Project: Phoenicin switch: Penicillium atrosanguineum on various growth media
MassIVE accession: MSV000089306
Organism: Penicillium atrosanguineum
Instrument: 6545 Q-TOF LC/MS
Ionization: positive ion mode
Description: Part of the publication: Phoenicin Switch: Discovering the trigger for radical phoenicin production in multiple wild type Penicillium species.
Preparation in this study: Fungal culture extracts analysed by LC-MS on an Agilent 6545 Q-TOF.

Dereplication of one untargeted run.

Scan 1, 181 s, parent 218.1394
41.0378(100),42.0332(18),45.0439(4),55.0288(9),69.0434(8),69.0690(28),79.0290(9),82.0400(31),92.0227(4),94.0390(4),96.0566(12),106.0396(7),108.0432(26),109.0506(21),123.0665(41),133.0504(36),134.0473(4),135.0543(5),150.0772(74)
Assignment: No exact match. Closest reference: N(6)-Endonorbornan-2-yl-9-methyladenine, Cn1cnc2c(NC3CC4CCC3C4)ncnc21 ([M+H]+ 244.1557), shifted by -26.0157 (-C2H2). That gives C11H15N5 ([M+H]+). The link is tentative.
Annotated peaks: 41.0378: C3H5+ | 55.0288: C2H3N2+ | 69.0690: C5H9+ | 79.0290: C4H3N2+ | 82.0400: C3H4N3+ | 106.0396: C5H4N3+ | 108.0432: C4H4N4+• | 109.0506: C4H5N4+ | 123.0665: C5H7N4+ | 133.0504: C6H5N4+ | 150.0772: C6H8N5+

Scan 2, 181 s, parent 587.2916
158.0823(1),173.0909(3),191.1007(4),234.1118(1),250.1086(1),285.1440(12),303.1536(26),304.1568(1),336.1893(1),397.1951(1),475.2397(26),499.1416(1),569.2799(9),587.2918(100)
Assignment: Ion C26H43N4O11+, likely [M+H]+ of C26H42N4O11; structure open. (p = 0.94).
Candidates for C26H42N4O11 [M+H]+, with the chance of each: CC(=O)NC(CCCN(O)C(=O)C=C(C)CCOC(=O)C(CCCN(O)C(=O)C=C(C)CCO)NC(C)=O)C(=O)O (in silico), p=21% | none of these, p=79%
Annotated peaks: 173.0909: C7H13N2O3+ | 285.1440: C13H21N2O5+ | 303.1536: C13H23N2O6+ | 397.1951: C19H29N2O7+ | 475.2397: C20H35N4O9+ | 569.2799: C26H41N4O10+ | 587.2918: C26H43N4O11+ (precursor)

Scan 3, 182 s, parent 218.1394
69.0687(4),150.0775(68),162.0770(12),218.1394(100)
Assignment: Ion C11H16N5+, likely [M+H]+ of C11H15N5; structure open. (p = 0.99).
Candidates for C11H15N5 [M+H]+, with the chance of each: 9-methyl-N-(3-methylbut-2-enyl)purin-6-amine, CC(C)=CCNc1ncnc2c1ncn2C, p=38% | CC(C)=CCNc1ncnc2c1cnn2C, p=17% | N-methyl-N-(3-methylbut-2-enyl)-7H-purin-6-amine, CC(C)=CCN(C)c1ncnc2nc[nH]c12, p=4% | 7-methyl-N-(3-methylbut-2-enyl)purin-6-amine, CC(C)=CCNc1ncnc2ncn(C)c12, p=3% | none of these, p=38%
Annotated peaks: 150.0775: C6H8N5+ | 162.0770: C7H8N5+ | 218.1394: C11H16N5+ (precursor)

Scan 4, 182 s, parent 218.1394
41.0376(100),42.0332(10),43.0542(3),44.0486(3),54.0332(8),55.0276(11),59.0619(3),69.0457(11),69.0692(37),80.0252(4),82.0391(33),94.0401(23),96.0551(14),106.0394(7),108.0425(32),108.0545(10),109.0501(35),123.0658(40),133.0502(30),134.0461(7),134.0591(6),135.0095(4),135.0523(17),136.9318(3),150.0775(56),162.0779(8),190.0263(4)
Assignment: Ion C11H16N5+, likely [M+H]+ of C11H15N5; structure open. Likely class: Imidazopyrimidines. (p = 0.97).
Annotated peaks: 41.0376: C3H5+ | 42.0332: C2H4N+ | 54.0332: C3H4N+ | 69.0692: C5H9+ | 80.0252: C3H2N3+ | 82.0391: C3H4N3+ | 94.0401: C4H4N3+ | 96.0551: C4H6N3+ | 106.0394: C5H4N3+ | 108.0425: C4H4N4+• | 109.0501: C4H5N4+ | 123.0658: C5H7N4+ | 133.0502: C6H5N4+ | 134.0461: C5H4N5+ | 150.0775: C6H8N5+ | 162.0779: C7H8N5+

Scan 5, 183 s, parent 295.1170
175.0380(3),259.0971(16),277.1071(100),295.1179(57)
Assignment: Ion C15H19O6+, likely [M+H]+ of C15H18O6; structure open. (p = 0.96).
Annotated peaks: 259.0971: C15H15O4+ | 277.1071: C15H17O5+ | 295.1179: C15H19O6+ (precursor)

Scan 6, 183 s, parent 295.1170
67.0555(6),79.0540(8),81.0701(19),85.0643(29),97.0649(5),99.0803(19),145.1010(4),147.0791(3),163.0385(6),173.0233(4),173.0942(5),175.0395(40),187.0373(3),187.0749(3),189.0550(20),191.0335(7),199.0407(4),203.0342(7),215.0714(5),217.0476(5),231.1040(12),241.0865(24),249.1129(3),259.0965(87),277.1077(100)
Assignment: Ion C15H19O6+, likely [M+H]+ of C15H18O6; structure open. (p = 0.98).
Annotated peaks: 79.0540: C6H7+ | 81.0701: C6H9+ | 85.0643: C5H9O+ | 97.0649: C6H9O+ | 99.0803: C6H11O+ | 163.0385: C9H7O3+ | 175.0395: C10H7O3+ | 189.0550: C11H9O3+ | 191.0335: C10H7O4+ | 241.0865: C15H13O3+ | 259.0965: C15H15O4+ | 277.1077: C15H17O5+

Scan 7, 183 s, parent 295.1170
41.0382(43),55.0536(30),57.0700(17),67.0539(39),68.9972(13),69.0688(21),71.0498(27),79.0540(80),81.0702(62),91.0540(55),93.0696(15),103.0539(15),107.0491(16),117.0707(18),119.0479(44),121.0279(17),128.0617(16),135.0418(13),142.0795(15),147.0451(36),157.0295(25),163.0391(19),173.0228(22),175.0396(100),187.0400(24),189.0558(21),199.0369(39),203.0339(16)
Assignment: Ion C15H19O6+, likely [M+H]+ of C15H18O6; structure open. (p = 0.90).
Annotated peaks: 41.0382: C3H5+ | 55.0536: C4H7+ | 57.0700: C4H9+ | 67.0539: C5H7+ | 68.9972: C3HO2+ | 69.0688: C5H9+ | 71.0498: C4H7O+ | 79.0540: C6H7+ | 81.0702: C6H9+ | 91.0540: C7H7+ | 93.0696: C7H9+ | 103.0539: C8H7+ | 107.0491: C7H7O+ | 117.0707: C9H9+ | 121.0279: C7H5O2+ | 128.0617: C10H8+• | 163.0391: C9H7O3+ | 175.0396: C10H7O3+

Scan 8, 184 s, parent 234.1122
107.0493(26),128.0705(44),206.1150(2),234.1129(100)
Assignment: Best ion formula, uncertain: C13H16NO3+. (p = 0.64).
Annotated peaks: 107.0493: C7H7O+ | 128.0705: C6H10NO2+ | 234.1129: C13H16NO3+ (precursor)

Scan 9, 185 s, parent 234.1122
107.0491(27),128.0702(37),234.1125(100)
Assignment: The ion is C13H16NO3+. (p = 0.99).
Annotated peaks: 107.0491: C7H7O+ | 128.0702: C6H10NO2+ | 234.1125: C13H16NO3+ (precursor)

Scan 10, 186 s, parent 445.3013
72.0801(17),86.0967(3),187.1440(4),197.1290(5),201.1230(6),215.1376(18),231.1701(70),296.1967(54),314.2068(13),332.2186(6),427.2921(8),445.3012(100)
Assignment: Ion C21H41N4O6+, likely [M+H]+ of C21H40N4O6; structure open. (p = 0.98).
Candidates for C21H40N4O6 [M+H]+, with the chance of each: CC(C)CC(N)C(=O)NC(C(=O)NC(C(=O)NC(CC(C)C)C(=O)O)C(C)C)C(C)O (in silico), p=4% | CCC(C)C(N)C(=O)NC(C(=O)NC(C(=O)NC(CC(C)C)C(=O)O)C(C)C)C(C)O (in silico), p=3% | CCC(C)C(NC(=O)C(NC(=O)C(NC(=O)C(N)CC(C)C)C(C)O)C(C)C)C(=O)O (in silico), p=3% | none of these, p=90%
Annotated peaks: 72.0801: C4H10N+ | 86.0967: C5H12N+ | 187.1440: C9H19N2O2+ | 197.1290: C10H17N2O2+ | 201.1230: C9H17N2O3+ | 231.1701: C11H23N2O3+ | 296.1967: C15H26N3O3+ | 314.2068: C15H28N3O4+ | 332.2186: C15H30N3O5+ | 427.2921: C21H39N4O5+ | 445.3012: C21H41N4O6+ (precursor)

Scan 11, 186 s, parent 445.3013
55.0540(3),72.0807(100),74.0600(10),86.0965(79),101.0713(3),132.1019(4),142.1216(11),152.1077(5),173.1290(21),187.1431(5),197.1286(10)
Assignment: Ion C21H41N4O6+, likely [M+H]+ of C21H40N4O6; structure open. (p = 0.99).
Annotated peaks: 72.0807: C4H10N+ | 74.0600: C3H8NO+ | 86.0965: C5H12N+ | 132.1019: C6H14NO2+ | 152.1077: C9H14NO+ | 173.1290: C8H17N2O2+ | 187.1431: C9H19N2O2+ | 197.1286: C10H17N2O2+

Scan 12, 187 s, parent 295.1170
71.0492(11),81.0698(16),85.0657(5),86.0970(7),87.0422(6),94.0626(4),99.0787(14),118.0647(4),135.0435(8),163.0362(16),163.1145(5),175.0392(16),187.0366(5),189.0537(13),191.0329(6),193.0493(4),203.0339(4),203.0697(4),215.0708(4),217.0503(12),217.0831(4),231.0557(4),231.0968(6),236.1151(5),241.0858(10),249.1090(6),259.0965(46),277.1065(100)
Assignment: Ion C15H19O6+, likely [M+H]+ of C15H18O6; structure open. (p = 0.95).
Annotated peaks: 71.0492: C4H7O+ | 81.0698: C6H9+ | 135.0435: C8H7O2+ | 175.0392: C10H7O3+ | 189.0537: C11H9O3+ | 191.0329: C10H7O4+ | 203.0697: C12H11O3+ | 215.0708: C13H11O3+ | 217.0503: C12H9O4+ | 241.0858: C15H13O3+ | 259.0965: C15H15O4+ | 277.1065: C15H17O5+

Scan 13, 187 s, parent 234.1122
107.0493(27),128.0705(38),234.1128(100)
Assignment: The ion is C13H16NO3+. (p = 0.99).
Annotated peaks: 107.0493: C7H7O+ | 128.0705: C6H10NO2+ | 234.1128: C13H16NO3+ (precursor)

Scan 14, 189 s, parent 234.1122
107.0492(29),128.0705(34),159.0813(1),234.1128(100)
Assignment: Best ion formula, uncertain: C13H16NO3+. (p = 0.64).
Annotated peaks: 107.0492: C7H7O+ | 128.0705: C6H10NO2+ | 234.1128: C13H16NO3+ (precursor)

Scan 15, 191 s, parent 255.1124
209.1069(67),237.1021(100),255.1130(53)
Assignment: Ion C15H15N2O2+, likely [M+H]+ of C15H14N2O2; structure open. (p = 0.93).
Annotated peaks: 209.1069: C14H13N2+ | 237.1021: C15H13N2O+ | 255.1130: C15H15N2O2+ (precursor)

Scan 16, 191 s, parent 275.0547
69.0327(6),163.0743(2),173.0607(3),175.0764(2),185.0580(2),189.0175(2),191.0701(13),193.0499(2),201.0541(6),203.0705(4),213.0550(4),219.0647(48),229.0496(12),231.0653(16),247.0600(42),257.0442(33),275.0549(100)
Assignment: Ion C14H11O6+, likely [M+H]+ of C14H10O6; structure open. (p = 0.71).
Candidates for C14H10O6 [M+H]+, with the chance of each: 3,4,8,9-tetrahydroxy-1-methylbenzo[c]chromen-6-one, Cc1cc(O)c(O)c2oc(=O)c3cc(O)c(O)cc3c12, p=6% | 3,4,9,10-tetrahydroxy-8-methylbenzo[c]chromen-6-one, Cc1cc2c(=O)oc3c(O)c(O)ccc3c2c(O)c1O, p=4% | 1,2,3-trihydroxy-6-methoxyxanthen-9-one, COc1ccc2c(=O)c3c(O)c(O)c(O)cc3oc2c1, p=4% | none of these, p=86%
Annotated peaks: 69.0327: C4H5O+ | 191.0701: C11H11O3+ | 201.0541: C12H9O3+ | 203.0705: C12H11O3+ | 213.0550: C13H9O3+ | 219.0647: C12H11O4+ | 229.0496: C13H9O4+ | 231.0653: C13H11O4+ | 247.0600: C13H11O5+ | 257.0442: C14H9O5+ | 275.0549: C14H11O6+ (precursor)

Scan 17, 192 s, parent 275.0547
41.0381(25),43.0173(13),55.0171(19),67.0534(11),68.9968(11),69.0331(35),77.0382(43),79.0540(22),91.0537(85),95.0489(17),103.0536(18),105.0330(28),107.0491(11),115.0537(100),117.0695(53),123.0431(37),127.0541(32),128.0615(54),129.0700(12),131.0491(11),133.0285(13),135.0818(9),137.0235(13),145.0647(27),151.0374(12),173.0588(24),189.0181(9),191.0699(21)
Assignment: Best ion formula, uncertain: C14H11O6+. (p = 0.74).
Annotated peaks: 41.0381: C3H5+ | 43.0173: C2H3O+ | 55.0171: C3H3O+ | 68.9968: C3HO2+ | 69.0331: C4H5O+ | 77.0382: C6H5+ | 79.0540: C6H7+ | 91.0537: C7H7+ | 95.0489: C6H7O+ | 103.0536: C8H7+ | 105.0330: C7H5O+ | 107.0491: C7H7O+ | 115.0537: C9H7+ | 123.0431: C7H7O2+ | 127.0541: C10H7+ | 128.0615: C10H8+• | 129.0700: C10H9+ | 131.0491: C9H7O+ | 133.0285: C8H5O2+ | 137.0235: C7H5O3+ | 145.0647: C10H9O+ | 173.0588: C11H9O2+ | 191.0699: C11H11O3+

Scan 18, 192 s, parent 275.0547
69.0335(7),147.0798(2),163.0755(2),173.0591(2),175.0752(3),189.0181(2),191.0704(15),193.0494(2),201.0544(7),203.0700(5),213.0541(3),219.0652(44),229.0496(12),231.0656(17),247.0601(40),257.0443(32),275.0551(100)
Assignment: Ion C14H11O6+, likely [M+H]+ of C14H10O6; structure open. (p = 0.71).
Candidates for C14H10O6 [M+H]+, with the chance of each: 3,4,8,9-tetrahydroxy-1-methylbenzo[c]chromen-6-one, Cc1cc(O)c(O)c2oc(=O)c3cc(O)c(O)cc3c12, p=6% | 3,4,9,10-tetrahydroxy-8-methylbenzo[c]chromen-6-one, Cc1cc2c(=O)oc3c(O)c(O)ccc3c2c(O)c1O, p=4% | 1,2,3-trihydroxy-6-methoxyxanthen-9-one, COc1ccc2c(=O)c3c(O)c(O)c(O)cc3oc2c1, p=4% | none of these, p=86%
Annotated peaks: 69.0335: C4H5O+ | 173.0591: C11H9O2+ | 175.0752: C11H11O2+ | 191.0704: C11H11O3+ | 201.0544: C12H9O3+ | 203.0700: C12H11O3+ | 213.0541: C13H9O3+ | 219.0652: C12H11O4+ | 229.0496: C13H9O4+ | 231.0656: C13H11O4+ | 247.0601: C13H11O5+ | 257.0443: C14H9O5+ | 275.0551: C14H11O6+ (precursor)

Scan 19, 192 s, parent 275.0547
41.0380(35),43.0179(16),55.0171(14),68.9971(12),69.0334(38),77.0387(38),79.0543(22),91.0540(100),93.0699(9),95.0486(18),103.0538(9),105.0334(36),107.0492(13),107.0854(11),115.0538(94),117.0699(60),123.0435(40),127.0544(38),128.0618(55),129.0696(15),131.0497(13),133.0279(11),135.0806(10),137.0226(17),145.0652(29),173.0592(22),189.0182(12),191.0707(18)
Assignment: Best ion formula, uncertain: C14H11O6+. (p = 0.74).
Annotated peaks: 41.0380: C3H5+ | 43.0179: C2H3O+ | 55.0171: C3H3O+ | 68.9971: C3HO2+ | 69.0334: C4H5O+ | 77.0387: C6H5+ | 79.0543: C6H7+ | 91.0540: C7H7+ | 95.0486: C6H7O+ | 103.0538: C8H7+ | 105.0334: C7H5O+ | 107.0492: C7H7O+ | 115.0538: C9H7+ | 123.0435: C7H7O2+ | 127.0544: C10H7+ | 128.0618: C10H8+• | 129.0696: C10H9+ | 131.0497: C9H7O+ | 133.0279: C8H5O2+ | 137.0226: C7H5O3+ | 145.0652: C10H9O+ | 173.0592: C11H9O2+ | 191.0707: C11H11O3+

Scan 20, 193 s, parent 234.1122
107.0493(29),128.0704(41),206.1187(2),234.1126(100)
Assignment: The ion is C13H16NO3+. (p = 0.99).
Annotated peaks: 107.0493: C7H7O+ | 128.0704: C6H10NO2+ | 234.1126: C13H16NO3+ (precursor)

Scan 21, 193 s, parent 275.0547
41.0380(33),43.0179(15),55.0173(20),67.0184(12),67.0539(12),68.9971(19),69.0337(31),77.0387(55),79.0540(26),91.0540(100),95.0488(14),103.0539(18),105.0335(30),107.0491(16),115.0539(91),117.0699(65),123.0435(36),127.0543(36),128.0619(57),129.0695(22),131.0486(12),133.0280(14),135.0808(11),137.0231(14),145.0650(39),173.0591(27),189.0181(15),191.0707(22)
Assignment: Best ion formula, uncertain: C14H11O6+. (p = 0.74).
Annotated peaks: 41.0380: C3H5+ | 43.0179: C2H3O+ | 55.0173: C3H3O+ | 67.0184: C4H3O+ | 68.9971: C3HO2+ | 69.0337: C4H5O+ | 77.0387: C6H5+ | 79.0540: C6H7+ | 91.0540: C7H7+ | 95.0488: C6H7O+ | 103.0539: C8H7+ | 105.0335: C7H5O+ | 107.0491: C7H7O+ | 115.0539: C9H7+ | 123.0435: C7H7O2+ | 127.0543: C10H7+ | 128.0619: C10H8+• | 129.0695: C10H9+ | 131.0486: C9H7O+ | 133.0280: C8H5O2+ | 137.0231: C7H5O3+ | 145.0650: C10H9O+ | 173.0591: C11H9O2+ | 191.0707: C11H11O3+

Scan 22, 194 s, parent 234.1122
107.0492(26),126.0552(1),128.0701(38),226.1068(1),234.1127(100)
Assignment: Best ion formula, uncertain: C13H16NO3+. (p = 0.64).
Annotated peaks: 107.0492: C7H7O+ | 128.0701: C6H10NO2+ | 234.1127: C13H16NO3+ (precursor)
